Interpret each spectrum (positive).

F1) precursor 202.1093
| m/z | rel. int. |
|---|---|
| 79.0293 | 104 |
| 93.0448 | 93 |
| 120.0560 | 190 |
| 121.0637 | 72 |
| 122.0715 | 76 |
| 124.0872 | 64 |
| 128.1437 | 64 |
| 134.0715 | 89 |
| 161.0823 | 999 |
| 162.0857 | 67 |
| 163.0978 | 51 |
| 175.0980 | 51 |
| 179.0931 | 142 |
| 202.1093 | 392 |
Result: The ion is C10H12N5+. It comes off at 8.2 min.
Annotated peaks: 202.1093: C10H12N5+ (precursor); 175.0980: C9H11N4+ loss of HCN; 163.0978: C8H11N4+ loss of C2HN; 161.0823: C8H9N4+ loss of C2H3N; 134.0715: C7H8N3+ loss of C3H4N2; 124.0872: C6H10N3+ loss of C4H2N2; 122.0715: C6H8N3+ loss of C4H4N2; 120.0560: C6H6N3+ loss of C4H6N2; 93.0448: C5H5N2+; 79.0293: C4H3N2+

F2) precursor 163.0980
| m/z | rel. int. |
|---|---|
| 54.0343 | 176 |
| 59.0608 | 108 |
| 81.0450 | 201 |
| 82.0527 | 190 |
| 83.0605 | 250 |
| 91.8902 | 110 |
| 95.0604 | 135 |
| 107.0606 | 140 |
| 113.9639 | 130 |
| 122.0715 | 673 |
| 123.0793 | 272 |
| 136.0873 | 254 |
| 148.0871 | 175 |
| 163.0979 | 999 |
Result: The ion is C8H11N4+. It comes off at 8.3 min.
Annotated peaks: 163.0979: C8H11N4+ (precursor); 136.0873: C7H10N3+ loss of HCN; 123.0793: C6H9N3+•; 122.0715: C6H8N3+ loss of C2H3N; 107.0606: C6H7N2+ loss of C2H4N2; 95.0604: C5H7N2+ loss of C3H4N2; 83.0605: C4H7N2+ loss of C4H4N2; 81.0450: C4H5N2+ loss of C4H6N2; 59.0608: C2H7N2+; 54.0343: C3H4N+

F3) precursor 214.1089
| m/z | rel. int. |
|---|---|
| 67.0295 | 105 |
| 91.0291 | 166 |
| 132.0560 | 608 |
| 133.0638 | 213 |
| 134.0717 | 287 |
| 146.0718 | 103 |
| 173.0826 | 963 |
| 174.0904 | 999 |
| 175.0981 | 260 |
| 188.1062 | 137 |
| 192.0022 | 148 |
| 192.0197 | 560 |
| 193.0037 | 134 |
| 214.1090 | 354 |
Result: Ion formula probably C11H12N5+. It comes off at 8.2 min.
Annotated peaks: 214.1090: C11H12N5+ (precursor); 188.1062: C10H12N4+•; 175.0981: C9H11N4+ loss of C2HN; 174.0904: C9H10N4+•; 173.0826: C9H9N4+ loss of C2H3N; 146.0718: C8H8N3+ loss of C3H4N2; 134.0717: C7H8N3+ loss of C4H4N2; 133.0638: C7H7N3+•; 132.0560: C7H6N3+ loss of C4H6N2; 91.0291: C5H3N2+; 67.0295: C3H3N2+

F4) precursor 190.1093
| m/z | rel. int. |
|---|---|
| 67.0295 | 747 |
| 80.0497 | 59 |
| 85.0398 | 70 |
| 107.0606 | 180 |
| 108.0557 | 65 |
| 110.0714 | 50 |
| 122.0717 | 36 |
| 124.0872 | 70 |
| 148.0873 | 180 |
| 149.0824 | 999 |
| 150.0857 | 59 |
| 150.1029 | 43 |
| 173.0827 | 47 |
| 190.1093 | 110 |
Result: The ion is C9H12N5+. It comes off at 8.1 min.
Annotated peaks: 190.1093: C9H12N5+ (precursor); 173.0827: C9H9N4+ loss of NH3; 150.1029: C8H12N3+ loss of CN2; 149.0824: C7H9N4+ loss of C2H3N; 148.0873: C8H10N3+ loss of CH2N2; 124.0872: C6H10N3+ loss of C3H2N2; 110.0714: C5H8N3+ loss of C4H4N2; 108.0557: C5H6N3+ loss of C4H6N2; 107.0606: C6H7N2+ loss of C3H5N3; 80.0497: C5H6N+; 67.0295: C3H3N2+

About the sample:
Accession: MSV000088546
